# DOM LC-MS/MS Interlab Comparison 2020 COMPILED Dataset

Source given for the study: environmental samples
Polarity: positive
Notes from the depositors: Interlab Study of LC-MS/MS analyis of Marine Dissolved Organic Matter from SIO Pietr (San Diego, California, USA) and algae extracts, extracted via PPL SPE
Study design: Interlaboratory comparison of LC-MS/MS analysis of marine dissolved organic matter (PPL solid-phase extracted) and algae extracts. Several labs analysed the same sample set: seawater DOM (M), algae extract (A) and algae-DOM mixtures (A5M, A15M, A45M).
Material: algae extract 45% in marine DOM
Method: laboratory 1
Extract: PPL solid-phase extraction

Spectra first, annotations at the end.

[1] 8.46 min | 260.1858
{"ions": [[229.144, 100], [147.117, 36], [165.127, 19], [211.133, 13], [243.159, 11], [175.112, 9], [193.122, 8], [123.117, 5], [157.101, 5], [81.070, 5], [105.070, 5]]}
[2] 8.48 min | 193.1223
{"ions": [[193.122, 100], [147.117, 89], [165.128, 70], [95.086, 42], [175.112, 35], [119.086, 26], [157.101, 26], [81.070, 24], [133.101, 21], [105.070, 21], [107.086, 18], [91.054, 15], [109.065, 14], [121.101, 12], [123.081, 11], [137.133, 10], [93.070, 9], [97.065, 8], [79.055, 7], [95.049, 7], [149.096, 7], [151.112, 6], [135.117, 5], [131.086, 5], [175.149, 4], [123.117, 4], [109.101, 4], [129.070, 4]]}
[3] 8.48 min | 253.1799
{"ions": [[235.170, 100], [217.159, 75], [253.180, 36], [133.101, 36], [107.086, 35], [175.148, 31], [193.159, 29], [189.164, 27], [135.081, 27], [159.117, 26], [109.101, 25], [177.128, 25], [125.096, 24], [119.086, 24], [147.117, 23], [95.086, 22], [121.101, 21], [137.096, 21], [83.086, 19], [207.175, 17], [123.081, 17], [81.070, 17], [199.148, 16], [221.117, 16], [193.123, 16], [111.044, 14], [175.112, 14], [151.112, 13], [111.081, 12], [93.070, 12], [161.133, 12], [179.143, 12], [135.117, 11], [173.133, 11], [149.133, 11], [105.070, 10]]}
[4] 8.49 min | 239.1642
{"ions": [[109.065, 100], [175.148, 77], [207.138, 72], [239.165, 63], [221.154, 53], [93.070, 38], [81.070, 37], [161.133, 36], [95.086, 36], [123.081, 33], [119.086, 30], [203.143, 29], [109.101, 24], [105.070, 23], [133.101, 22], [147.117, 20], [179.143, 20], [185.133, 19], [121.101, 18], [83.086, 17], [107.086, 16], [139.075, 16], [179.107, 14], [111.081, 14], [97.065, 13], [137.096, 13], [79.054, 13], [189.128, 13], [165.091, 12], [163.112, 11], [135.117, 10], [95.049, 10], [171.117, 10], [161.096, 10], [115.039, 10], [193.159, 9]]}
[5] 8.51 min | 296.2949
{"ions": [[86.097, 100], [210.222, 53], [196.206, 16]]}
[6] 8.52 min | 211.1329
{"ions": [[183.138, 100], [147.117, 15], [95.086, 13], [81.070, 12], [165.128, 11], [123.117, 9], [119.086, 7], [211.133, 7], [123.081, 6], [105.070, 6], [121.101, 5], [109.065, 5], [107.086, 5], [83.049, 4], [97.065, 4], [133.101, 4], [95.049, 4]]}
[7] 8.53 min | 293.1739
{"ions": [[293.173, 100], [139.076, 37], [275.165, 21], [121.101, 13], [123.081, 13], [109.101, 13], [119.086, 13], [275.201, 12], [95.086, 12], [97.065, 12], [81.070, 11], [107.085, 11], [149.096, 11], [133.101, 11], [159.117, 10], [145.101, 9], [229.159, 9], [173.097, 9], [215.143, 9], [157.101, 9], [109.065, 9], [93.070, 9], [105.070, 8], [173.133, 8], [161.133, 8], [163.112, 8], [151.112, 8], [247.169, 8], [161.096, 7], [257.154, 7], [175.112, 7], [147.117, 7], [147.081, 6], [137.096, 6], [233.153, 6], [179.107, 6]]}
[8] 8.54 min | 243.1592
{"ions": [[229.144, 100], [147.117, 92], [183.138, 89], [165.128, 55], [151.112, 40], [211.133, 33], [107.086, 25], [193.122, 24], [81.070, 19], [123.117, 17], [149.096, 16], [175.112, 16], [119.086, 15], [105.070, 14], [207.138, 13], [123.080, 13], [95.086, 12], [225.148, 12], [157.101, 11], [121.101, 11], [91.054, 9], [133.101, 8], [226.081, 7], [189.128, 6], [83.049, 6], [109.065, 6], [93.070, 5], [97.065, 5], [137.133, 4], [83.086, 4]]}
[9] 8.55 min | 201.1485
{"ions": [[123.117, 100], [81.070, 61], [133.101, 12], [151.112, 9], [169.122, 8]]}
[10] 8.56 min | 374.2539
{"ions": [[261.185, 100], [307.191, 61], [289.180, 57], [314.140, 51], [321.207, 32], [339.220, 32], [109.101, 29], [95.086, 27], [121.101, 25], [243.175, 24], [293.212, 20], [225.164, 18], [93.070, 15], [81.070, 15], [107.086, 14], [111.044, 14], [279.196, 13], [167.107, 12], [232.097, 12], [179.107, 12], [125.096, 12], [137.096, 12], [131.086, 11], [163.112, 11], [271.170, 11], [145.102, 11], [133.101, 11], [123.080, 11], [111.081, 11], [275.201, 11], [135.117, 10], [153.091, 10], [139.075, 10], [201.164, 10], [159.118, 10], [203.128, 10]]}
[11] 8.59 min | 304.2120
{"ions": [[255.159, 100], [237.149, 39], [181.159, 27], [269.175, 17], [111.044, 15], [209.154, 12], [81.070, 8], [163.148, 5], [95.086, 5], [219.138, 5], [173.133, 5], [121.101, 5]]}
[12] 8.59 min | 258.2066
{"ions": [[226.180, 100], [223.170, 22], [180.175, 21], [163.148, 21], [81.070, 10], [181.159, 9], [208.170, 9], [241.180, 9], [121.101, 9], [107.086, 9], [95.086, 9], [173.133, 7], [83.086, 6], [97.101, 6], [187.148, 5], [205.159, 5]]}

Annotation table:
1 (260.1858): Composition C13H26NO4+; not identified further.
Peak assignments: 81.070 C6H9+ (C7H17NO4 lost); 105.070 C8H9+ (C5H17NO4 lost); 123.117 C9H15+ (C4H11NO4 lost); 147.117 C11H15+ (C2H11NO4 lost); 157.101 C12H13+ (CH13NO4 lost); 165.127 C11H17O+ (C2H9NO3 lost); 175.112 C12H15O+ (CH11NO3 lost); 193.122 C12H17O2+ (CH9NO2 lost); 211.133 C12H19O3+ (CH7NO lost); 229.144 C12H21O4+ (CH5N lost); 243.159 C13H23O4+ (NH3 lost)
2 (193.1223): Composition C12H17O2+; not identified further. Estimated probability 1.00.
Peak assignments: 79.055 C6H7+ (C6H10O2 lost); 81.070 C6H9+ (C6H8O2 lost); 91.054 C7H7+ (C5H10O2 lost); 93.070 C7H9+ (C5H8O2 lost); 95.049 C6H7O+ (C6H10O lost); 95.086 C7H11+ (C5H6O2 lost); 97.065 C6H9O+ (C6H8O lost); 105.070 C8H9+ (C4H8O2 lost); 107.086 C8H11+ (C4H6O2 lost); 109.065 C7H9O+ (C5H8O lost); 109.101 C8H13+ (C4H4O2 lost); 119.086 C9H11+ (C3H6O2 lost); 123.081 C8H11O+ (C4H6O lost); 123.117 C9H15+ (C3H2O2 lost); 129.070 C10H9+ (C2H8O2 lost); 131.086 C10H11+ (C2H6O2 lost); 133.101 C10H13+ (C2H4O2 lost); 135.117 C10H15+ (C2H2O2 lost); 137.133 C10H17+ (C2O2 lost); 147.117 C11H15+ (CH2O2 lost); 149.096 C10H13O+ (C2H4O lost); 151.112 C10H15O+ (C2H2O lost); 157.101 C12H13+ (2 H2O lost); 165.128 C11H17O+ (CO lost); 175.112 C12H15O+ (H2O lost); 193.122 precursor
3 (253.1799): Composition C15H25O3+; not identified further. Estimated probability 1.00.
Peak assignments: 81.070 C6H9+ (C9H16O3 lost); 83.086 C6H11+ (C9H14O3 lost); 93.070 C7H9+ (C8H16O3 lost); 95.086 C7H11+ (C8H14O3 lost); 105.070 C8H9+ (C7H16O3 lost); 107.086 C8H11+ (C7H14O3 lost); 109.101 C8H13+ (C7H12O3 lost); 111.044 C6H7O2+ (C9H18O lost); 111.081 C7H11O+ (C8H14O2 lost); 119.086 C9H11+ (C6H14O3 lost); 123.081 C8H11O+ (C7H14O2 lost); 125.096 C8H13O+ (C7H12O2 lost); 133.101 C10H13+ (C5H12O3 lost); 135.081 C9H11O+ (C6H14O2 lost); 135.117 C10H15+ (C5H10O3 lost); 137.096 C9H13O+ (C6H12O2 lost); 147.117 C11H15+ (C4H10O3 lost); 149.133 C11H17+ (C4H8O3 lost); 151.112 C10H15O+ (C5H10O2 lost); 159.117 C12H15+ (C3H10O3 lost); 161.133 C12H17+ (C3H8O3 lost); 173.133 C13H17+ (C2H8O3 lost); 175.112 C12H15O+ (C3H10O2 lost); 175.148 C13H19+ (C2H6O3 lost); 177.128 C12H17O+ (C3H8O2 lost); 179.143 C12H19O+ (C3H6O2 lost); 189.164 C14H21+ (CH2O2 + H2O lost); 193.123 C12H17O2+ (C3H8O lost); 193.159 C13H21O+ (C2H4O2 lost); 199.148 C15H19+ (3 H2O lost); 207.175 C14H23O+ (CH2O2 lost); 217.159 C15H21O+ (2 H2O lost); 235.170 C15H23O2+ (H2O lost); 253.180 precursor
4 (239.1642): Composition C14H23O3+; not identified further.
Peak assignments: 79.054 C6H7+ (C8H16O3 lost); 81.070 C6H9+ (C8H14O3 lost); 83.086 C6H11+ (C8H12O3 lost); 93.070 C7H9+ (C7H14O3 lost); 95.049 C6H7O+ (C8H16O2 lost); 95.086 C7H11+ (C7H12O3 lost); 97.065 C6H9O+ (C8H14O2 lost); 105.070 C8H9+ (C6H14O3 lost); 107.086 C8H11+ (C6H12O3 lost); 109.065 C7H9O+ (C7H14O2 lost); 109.101 C8H13+ (C6H10O3 lost); 111.081 C7H11O+ (C7H12O2 lost); 115.039 C5H7O3+ (C9H16 lost); 119.086 C9H11+ (C5H12O3 lost); 123.081 C8H11O+ (C6H12O2 lost); 133.101 C10H13+ (C4H10O3 lost); 135.117 C10H15+ (C4H8O3 lost); 137.096 C9H13O+ (C5H10O2 lost); 139.075 C8H11O2+ (C6H12O lost); 147.117 C11H15+ (C3H8O3 lost); 161.096 C11H13O+ (C3H10O2 lost); 161.133 C12H17+ (C2H6O3 lost); 163.112 C11H15O+ (C3H8O2 lost); 165.091 C10H13O2+ (C4H10O lost); 171.117 C13H15+ (CH8O3 lost); 175.148 C13H19+ (CH2O2 + H2O lost); 179.107 C11H15O2+ (C3H8O lost); 179.143 C12H19O+ (C2H4O2 lost); 185.133 C14H17+ (3 H2O lost); 189.128 C13H17O+ (CH6O2 lost); 193.159 C13H21O+ (CH2O2 lost); 203.143 C14H19O+ (2 H2O lost); 207.138 C13H19O2+ (CH4O lost); 221.154 C14H21O2+ (H2O lost); 239.165 precursor
5 (296.2949): Ion C19H38NO+, likely [M+H]+ of C19H37NO; structure open. Estimated probability 0.78.
Peak assignments: 86.097 C5H12N+; 196.206 C13H26N+ (C6H12O lost); 210.222 C14H28N+ (C5H10O lost)
6 (211.1329): Composition C12H19O3+; not identified further.
Peak assignments: 81.070 C6H9+ (C6H10O3 lost); 83.049 C5H7O+ (C7H12O2 lost); 95.049 C6H7O+ (C6H12O2 lost); 95.086 C7H11+ (C5H8O3 lost); 97.065 C6H9O+ (C6H10O2 lost); 105.070 C8H9+ (C4H10O3 lost); 107.086 C8H11+ (C4H8O3 lost); 109.065 C7H9O+ (C5H10O2 lost); 119.086 C9H11+ (C3H8O3 lost); 123.081 C8H11O+ (C4H8O2 lost); 123.117 C9H15+ (C3H4O3 lost); 133.101 C10H13+ (C2H6O3 lost); 147.117 C11H15+ (CH2O2 + H2O lost); 165.128 C11H17O+ (CH2O2 lost); 183.138 C11H19O2+ (CO lost); 211.133 precursor
7 (293.1739): Best ion formula, uncertain: C17H25O4+.
Peak assignments: 81.070 C6H9+; 93.070 C7H9+; 95.086 C7H11+ (C10H14O4 lost); 97.065 C6H9O+ (C11H16O3 lost); 105.070 C8H9+ (C9H16O4 lost); 107.085 C8H11+ (C9H14O4 lost); 109.065 C7H9O+ (C10H16O3 lost); 109.101 C8H13+ (C9H12O4 lost); 119.086 C9H11+ (C8H14O4 lost); 123.081 C8H11O+ (C9H14O3 lost); 133.101 C10H13+ (C7H12O4 lost); 137.096 C9H13O+ (C8H12O3 lost); 139.076 C8H11O2+ (C9H14O2 lost); 145.101 C11H13+ (C6H12O4 lost); 147.081 C10H11O+ (C7H14O3 lost); 147.117 C11H15+ (C6H10O4 lost); 149.096 C10H13O+ (C7H12O3 lost); 151.112 C10H15O+ (C7H10O3 lost); 157.101 C12H13+ (C5H12O4 lost); 159.117 C12H15+ (C5H10O4 lost); 161.096 C11H13O+ (C6H12O3 lost); 161.133 C12H17+ (C5H8O4 lost); 163.112 C11H15O+ (C6H10O3 lost); 173.097 C12H13O+ (C5H12O3 lost); 173.133 C13H17+ (C4H8O4 lost); 175.112 C12H15O+ (C5H10O3 lost); 179.107 C11H15O2+ (C6H10O2 lost); 215.143 C15H19O+ (C2H6O3 lost); 229.159 C16H21O+ (CH2O2 + H2O lost); 233.153 C15H21O2+ (C2H4O2 lost); 247.169 C16H23O2+ (CH2O2 lost); 257.154 C17H21O2+ (2 H2O lost); 275.165 C17H23O3+ (H2O lost); 293.173 precursor
8 (243.1592): Composition C13H23O4+; not identified further.
Peak assignments: 81.070 C6H9+ (C7H14O4 lost); 83.049 C5H7O+ (C8H16O3 lost); 83.086 C6H11+ (C7H12O4 lost); 91.054 C7H7+ (C6H16O4 lost); 93.070 C7H9+ (C6H14O4 lost); 95.086 C7H11+ (C6H12O4 lost); 97.065 C6H9O+ (C7H14O3 lost); 105.070 C8H9+ (C5H14O4 lost); 107.086 C8H11+ (C5H12O4 lost); 109.065 C7H9O+ (C6H14O3 lost); 119.086 C9H11+ (C4H12O4 lost); 123.080 C8H11O+ (C5H12O3 lost); 123.117 C9H15+ (C4H8O4 lost); 133.101 C10H13+ (C3H10O4 lost); 137.133 C10H17+ (C3H6O4 lost); 147.117 C11H15+ (C2H8O4 lost); 149.096 C10H13O+ (C3H10O3 lost); 151.112 C10H15O+ (C3H8O3 lost); 157.101 C12H13+ (CH10O4 lost); 165.128 C11H17O+ (C2H6O3 lost); 175.112 C12H15O+ (CH8O3 lost); 183.138 C11H19O2+ (C2H4O2 lost); 189.128 C13H17O+ (3 H2O lost); 193.122 C12H17O2+ (CH6O2 lost); 207.138 C13H19O2+ (2 H2O lost); 211.133 C12H19O3+ (CH4O lost); 225.148 C13H21O3+ (H2O lost); 229.144 C12H21O4+ (CH2 lost)
9 (201.1485): Ion C11H21O3+, likely [M+H]+ of C11H20O3; structure open.
Peak assignments: 81.070 C6H9+ (C5H12O3 lost); 123.117 C9H15+ (C2H6O3 lost); 133.101 C10H13+ (CH8O3 lost); 151.112 C10H15O+ (CH6O2 lost); 169.122 C10H17O2+ (CH4O lost)
10 (374.2539): Ion C19H36NO6+, likely [M+NH4]+ of C19H32O6; structure open.
Peak assignments: 81.070 C6H9+; 93.070 C7H9+; 95.086 C7H11+; 107.086 C8H11+; 109.101 C8H13+; 111.044 C6H7O2+; 111.081 C7H11O+; 123.080 C8H11O+; 125.096 C8H13O+; 131.086 C10H11+; 133.101 C10H13+; 135.117 C10H15+; 137.096 C9H13O+; 139.075 C8H11O2+; 145.102 C11H13+; 153.091 C9H13O2+; 159.118 C12H15+; 163.112 C11H15O+; 167.107 C10H15O2+; 179.107 C11H15O2+ (C8H21NO4 lost); 201.164 C15H21+ (C4H15NO6 lost); 203.128 C10H19O4+ (C9H17NO2 lost); 225.164 C17H21+ (C2H15NO6 lost); 243.175 C17H23O+ (C2H13NO5 lost); 261.185 C17H25O2+ (C2H11NO4 lost); 271.170 C18H23O2+ (CH13NO4 lost); 275.201 C18H27O2+ (CH9NO4 lost); 279.196 C17H27O3+ (C2H9NO3 lost); 289.180 C18H25O3+ (CH11NO3 lost); 293.212 C18H29O3+ (CH7NO3 lost); 307.191 C18H27O4+ (CH9NO2 lost); 321.207 C19H29O4+ (2 H2O + NH3 lost)
11 (304.2120): Composition C15H30NO5+; not identified further. Estimated probability 1.00.
Peak assignments: 81.070 C6H9+; 95.086 C7H11+; 111.044 C6H7O2+ (C9H23NO3 lost); 163.148 C12H19+ (C3H11NO5 lost); 173.133 C13H17+ (C2H13NO5 lost); 181.159 C12H21O+ (C3H9NO4 lost); 209.154 C13H21O2+ (C2H9NO3 lost); 219.138 C14H19O2+ (CH11NO3 lost); 237.149 C14H21O3+ (CH9NO2 lost); 255.159 C14H23O4+ (CH7NO lost); 269.175 C15H25O4+ (H2O + NH3 lost)
12 (258.2066): Composition C14H28NO3+; not identified further. Estimated probability 1.00.
Peak assignments: 81.070 C6H9+ (C8H19NO3 lost); 83.086 C6H11+ (C8H17NO3 lost); 95.086 C7H11+ (C7H17NO3 lost); 97.101 C7H13+ (C7H15NO3 lost); 107.086 C8H11+ (C6H17NO3 lost); 163.148 C12H19+ (C2H9NO3 lost); 173.133 C13H17+ (CH11NO3 lost); 180.175 C12H22N+ (C2H6O3 lost); 181.159 C12H21O+ (C2H7NO2 lost); 187.148 C14H19+ (H9NO3 lost); 205.159 C14H21O+ (2 H2O + NH3 lost); 208.170 C13H22NO+ (CH6O2 lost); 223.170 C14H23O2+ (H2O + NH3 lost); 226.180 C13H24NO2+ (CH4O lost); 241.180 C14H25O3+ (NH3 lost)
